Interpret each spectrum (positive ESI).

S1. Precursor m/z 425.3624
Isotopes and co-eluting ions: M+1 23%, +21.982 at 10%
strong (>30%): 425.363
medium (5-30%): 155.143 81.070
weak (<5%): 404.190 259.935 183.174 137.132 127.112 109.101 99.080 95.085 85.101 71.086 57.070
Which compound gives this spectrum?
Peaks explained: 155.143 C10H19O+, 127.112 C8H15O+, 81.070 C6H9+, 57.070 C4H9+. Composition C26H49O4+; not identified further. Possibly formed in the source. Confidence 1.00. Observed at 12.6 min. Collision energy 23.

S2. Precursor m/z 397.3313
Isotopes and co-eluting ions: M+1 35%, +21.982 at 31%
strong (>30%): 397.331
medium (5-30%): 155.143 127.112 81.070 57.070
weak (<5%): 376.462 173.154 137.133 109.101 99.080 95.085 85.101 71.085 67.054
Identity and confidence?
Fragments: 155.143 C10H19O+, 127.112 C8H15O+, 81.070 C6H9+. Composition C24H45O4+; not identified further. Possibly formed in the source. Confidence 0.99. Observed at 12.6 min. Collision energy 23.

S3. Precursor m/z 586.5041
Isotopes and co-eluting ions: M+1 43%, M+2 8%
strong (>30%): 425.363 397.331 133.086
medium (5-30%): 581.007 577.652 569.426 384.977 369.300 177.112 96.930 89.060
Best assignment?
Ion formula probably C34H68NO6+. Observed at 12.7 min. Collision energy 23.

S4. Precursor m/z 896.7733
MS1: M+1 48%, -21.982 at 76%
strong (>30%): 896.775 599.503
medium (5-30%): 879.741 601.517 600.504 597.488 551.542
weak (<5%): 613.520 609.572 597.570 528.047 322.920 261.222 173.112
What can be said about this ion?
Peaks explained: 879.741 C57H99O6+, 599.503 C39H67O4+, 597.488 C39H65O4+. Lipid: TG 54:6 (C57H98O6, [M+NH4]+). Observed at 12.7 min. Collision energy 23.

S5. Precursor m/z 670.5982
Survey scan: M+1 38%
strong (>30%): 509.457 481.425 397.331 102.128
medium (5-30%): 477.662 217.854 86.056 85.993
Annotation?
Composition C40H80NO6+; not identified further. Class: Glycerolipids. Confidence 0.99. Observed at 12.7 min. Collision energy 23.

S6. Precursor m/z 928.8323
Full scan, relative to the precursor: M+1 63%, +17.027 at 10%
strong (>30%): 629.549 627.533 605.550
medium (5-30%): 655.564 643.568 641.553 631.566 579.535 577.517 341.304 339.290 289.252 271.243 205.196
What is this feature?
Fragments: 655.564 C43H75O4+, 631.566 C41H75O4+, 629.549 C41H73O4+, 605.550 C39H73O4+, 577.517 C37H69O4+, 271.243 C20H31+. [M+NH4]+ of TG 56:4, C59H106O6 (rule-based lipid annotation). Observed at 12.7 min. Collision energy 23.

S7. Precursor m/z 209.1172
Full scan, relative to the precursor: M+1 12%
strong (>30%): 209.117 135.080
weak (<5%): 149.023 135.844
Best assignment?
Composition C12H17O3+; not identified further. Confidence 0.99. Observed at 12.7 min. Collision energy 23.

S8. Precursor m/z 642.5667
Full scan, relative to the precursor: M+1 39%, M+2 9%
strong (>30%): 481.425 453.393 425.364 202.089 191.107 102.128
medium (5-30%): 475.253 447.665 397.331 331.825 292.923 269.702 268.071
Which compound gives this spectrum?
Composition C38H76NO6+; not identified further. Class: Glycerolipids. Confidence 1.00. Observed at 12.7 min. Collision energy 23.

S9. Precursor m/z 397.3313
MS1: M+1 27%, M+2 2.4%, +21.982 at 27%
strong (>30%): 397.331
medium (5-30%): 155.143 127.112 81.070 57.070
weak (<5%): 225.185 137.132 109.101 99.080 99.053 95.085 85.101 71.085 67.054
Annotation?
Composition C24H45O4+; not identified further. Class: Fatty Acyls. Possibly formed in the source. Confidence 0.99. Observed at 12.8 min. Collision energy 23.

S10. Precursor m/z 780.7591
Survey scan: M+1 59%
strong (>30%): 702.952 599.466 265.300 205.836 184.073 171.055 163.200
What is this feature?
No confident match or formula. Observed at 12.8 min. Collision energy 23.

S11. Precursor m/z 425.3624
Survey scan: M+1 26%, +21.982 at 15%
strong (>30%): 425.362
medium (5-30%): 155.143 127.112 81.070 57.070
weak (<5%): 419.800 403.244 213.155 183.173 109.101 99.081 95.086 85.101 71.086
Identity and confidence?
Composition C26H49O4+; not identified further. Possibly formed in the source. Confidence 1.00. Observed at 12.8 min. Collision energy 23.

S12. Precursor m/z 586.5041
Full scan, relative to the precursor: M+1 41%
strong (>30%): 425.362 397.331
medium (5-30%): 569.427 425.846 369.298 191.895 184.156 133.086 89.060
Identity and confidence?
Ion formula probably C34H68NO6+. Observed at 12.8 min. Collision energy 23.

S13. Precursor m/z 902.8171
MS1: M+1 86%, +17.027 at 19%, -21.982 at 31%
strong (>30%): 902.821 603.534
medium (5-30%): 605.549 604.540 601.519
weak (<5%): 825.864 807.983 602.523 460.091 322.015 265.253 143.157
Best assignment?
Fragment formulas: 605.549 C39H73O4+, 603.534 C39H71O4+, 601.519 C39H69O4+. triacylglycerol; TG 54:3; C57H104O6; [M+NH4]+. Sum composition; the individual chains are not resolved. Observed at 12.9 min. Collision energy 23.

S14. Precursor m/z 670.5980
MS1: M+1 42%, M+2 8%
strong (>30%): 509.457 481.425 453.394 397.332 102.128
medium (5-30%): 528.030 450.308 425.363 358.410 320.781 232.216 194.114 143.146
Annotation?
Composition C40H80NO6+; not identified further. Confidence 0.99. Observed at 12.9 min. Collision energy 23.

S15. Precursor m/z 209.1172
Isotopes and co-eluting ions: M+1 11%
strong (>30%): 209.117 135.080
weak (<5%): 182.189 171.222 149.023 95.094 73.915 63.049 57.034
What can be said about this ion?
Composition C12H17O3+; not identified further. Confidence 0.97. Observed at 12.9 min. Collision energy 23.

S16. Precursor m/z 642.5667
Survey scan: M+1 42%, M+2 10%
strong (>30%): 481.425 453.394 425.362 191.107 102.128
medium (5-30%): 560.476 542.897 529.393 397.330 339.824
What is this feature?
Composition C38H76NO6+; not identified further. Confidence 1.00. Observed at 12.9 min. Collision energy 23.

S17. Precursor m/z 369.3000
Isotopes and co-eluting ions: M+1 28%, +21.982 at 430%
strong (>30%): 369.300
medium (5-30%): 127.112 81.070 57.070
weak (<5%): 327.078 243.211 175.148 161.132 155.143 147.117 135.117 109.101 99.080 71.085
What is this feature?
Composition C22H41O4+; not identified further. Confidence 1.00. Observed at 12.9 min. Collision energy 23.

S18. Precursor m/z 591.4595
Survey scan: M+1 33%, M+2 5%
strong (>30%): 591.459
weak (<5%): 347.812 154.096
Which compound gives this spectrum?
Ion formula probably C34H64NaO6+. Observed at 12.9 min. Collision energy 23.

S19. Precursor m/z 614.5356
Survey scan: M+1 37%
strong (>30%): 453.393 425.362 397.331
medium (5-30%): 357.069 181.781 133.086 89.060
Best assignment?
Fragments: 453.393 C28H53O4+, 425.362 C26H49O4+. Likely formula C36H68O6 ([M+NH4]+, ion C36H72NO6+). Confidence 0.98. Observed at 12.9 min. Collision energy 23.

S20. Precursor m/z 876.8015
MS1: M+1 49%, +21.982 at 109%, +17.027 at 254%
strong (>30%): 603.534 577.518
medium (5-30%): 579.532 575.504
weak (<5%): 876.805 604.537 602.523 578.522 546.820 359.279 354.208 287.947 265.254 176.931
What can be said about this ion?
Peaks explained: 603.534 C39H71O4+, 577.518 C37H69O4+. [M+NH4]+ of TG 52:2, C55H102O6 (rule-based lipid annotation). Observed at 13.0 min. Collision energy 23.

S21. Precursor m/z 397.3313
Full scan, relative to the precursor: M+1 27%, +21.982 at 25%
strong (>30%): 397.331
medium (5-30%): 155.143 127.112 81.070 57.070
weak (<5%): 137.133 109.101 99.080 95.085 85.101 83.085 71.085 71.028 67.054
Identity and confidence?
Assigned ions: 155.143 C10H19O+, 127.112 C8H15O+, 81.070 C6H9+, 57.070 C4H9+. Composition C24H45O4+; not identified further. Possibly formed in the source. Confidence 0.99. Observed at 13.0 min. Collision energy 23.

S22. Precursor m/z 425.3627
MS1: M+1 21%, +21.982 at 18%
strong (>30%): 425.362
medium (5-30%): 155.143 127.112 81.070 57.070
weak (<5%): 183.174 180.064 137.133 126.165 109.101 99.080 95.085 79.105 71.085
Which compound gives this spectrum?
Assigned ions: 183.174 C12H23O+, 155.143 C10H19O+, 127.112 C8H15O+, 81.070 C6H9+, 71.085 C5H11+, 57.070 C4H9+. Composition C26H49O4+; not identified further. Possibly formed in the source. Confidence 1.00. Observed at 13.0 min. Collision energy 23.

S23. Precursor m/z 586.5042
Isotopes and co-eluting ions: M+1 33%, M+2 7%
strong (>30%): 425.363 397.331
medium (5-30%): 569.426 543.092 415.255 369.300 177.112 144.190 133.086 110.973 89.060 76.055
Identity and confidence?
Peaks explained: 425.363 C26H49O4+, 397.331 C24H45O4+. Ion formula probably C34H68NO6+. Observed at 13.0 min. Collision energy 23.

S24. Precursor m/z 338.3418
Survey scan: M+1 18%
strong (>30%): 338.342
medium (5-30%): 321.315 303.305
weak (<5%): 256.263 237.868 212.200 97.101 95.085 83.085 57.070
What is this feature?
[M+H]+ of C22H43NO. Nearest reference: FA 22:1 amide; the fit is partial. Observed at 13.0 min. Collision energy 23.

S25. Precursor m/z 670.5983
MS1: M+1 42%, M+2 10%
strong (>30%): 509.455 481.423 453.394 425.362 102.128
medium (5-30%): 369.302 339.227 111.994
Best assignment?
Composition C40H80NO6+; not identified further. Confidence 0.99. Observed at 13.1 min. Collision energy 23.

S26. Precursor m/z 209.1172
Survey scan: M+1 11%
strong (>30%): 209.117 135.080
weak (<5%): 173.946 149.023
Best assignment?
Composition C12H17O3+; not identified further. Confidence 0.99. Observed at 13.1 min. Collision energy 23.

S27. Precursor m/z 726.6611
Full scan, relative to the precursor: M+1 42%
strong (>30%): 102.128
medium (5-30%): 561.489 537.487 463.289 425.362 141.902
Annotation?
Composition C44H88NO6+; not identified further. Class: Glycerolipids. Confidence 0.99. Observed at 13.1 min. Collision energy 23.

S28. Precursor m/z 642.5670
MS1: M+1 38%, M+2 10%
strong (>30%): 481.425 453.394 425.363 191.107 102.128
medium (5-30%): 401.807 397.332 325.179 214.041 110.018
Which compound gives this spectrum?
Fragments: 481.425 C30H57O4+, 453.394 C28H53O4+, 425.363 C26H49O4+, 397.332 C24H45O4+, 191.107 C12H15O2+. Composition C38H76NO6+; not identified further. Confidence 1.00. Observed at 13.1 min. Collision energy 23.

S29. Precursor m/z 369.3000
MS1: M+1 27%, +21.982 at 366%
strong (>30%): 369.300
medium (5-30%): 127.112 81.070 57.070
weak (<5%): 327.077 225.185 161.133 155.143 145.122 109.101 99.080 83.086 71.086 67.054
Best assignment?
Composition C22H41O4+; not identified further. Class: Fatty Acyls. Possibly formed in the source. Confidence 1.00. Observed at 13.1 min. Collision energy 23.

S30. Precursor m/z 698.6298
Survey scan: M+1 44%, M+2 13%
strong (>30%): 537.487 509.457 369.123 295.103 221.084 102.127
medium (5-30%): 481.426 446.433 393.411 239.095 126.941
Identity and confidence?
Composition C42H84NO6+; not identified further. Confidence 0.99. Observed at 13.1 min. Collision energy 23.

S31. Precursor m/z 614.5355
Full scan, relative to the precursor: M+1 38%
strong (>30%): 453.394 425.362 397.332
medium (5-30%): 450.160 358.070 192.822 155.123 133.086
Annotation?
Fragment formulas: 453.394 C28H53O4+, 425.362 C26H49O4+, 397.332 C24H45O4+. Likely formula C36H68O6 ([M+NH4]+, ion C36H72NO6+). Confidence 0.96. Observed at 13.1 min. Collision energy 23.

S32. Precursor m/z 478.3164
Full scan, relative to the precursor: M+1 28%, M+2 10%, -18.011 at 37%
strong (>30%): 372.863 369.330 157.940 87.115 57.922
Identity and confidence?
No annotation. Observed at 13.1 min. Collision energy 23.

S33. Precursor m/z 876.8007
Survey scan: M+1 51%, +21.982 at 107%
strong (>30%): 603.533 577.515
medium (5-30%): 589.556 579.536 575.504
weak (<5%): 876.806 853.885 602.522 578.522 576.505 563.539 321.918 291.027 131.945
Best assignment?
Peaks explained: 603.533 C39H71O4+, 589.556 C39H73O3+, 579.536 C37H71O4+, 575.504 C37H67O4+. Level 3: TG 52:2 | C55H102O6 | [M+NH4]+. Sum composition; the individual chains are not resolved. Observed at 13.1 min. Collision energy 23.

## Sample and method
Sample origin: Homo sapiens
Acquired on: Thermo Orbitrap Exploris 240
Time: 24 hours post infection
Treatment: HCMV infection (TB40/E-GFP)
Strain: HFF-hTERT fibroblasts
Material: cultured fibroblast cells
Run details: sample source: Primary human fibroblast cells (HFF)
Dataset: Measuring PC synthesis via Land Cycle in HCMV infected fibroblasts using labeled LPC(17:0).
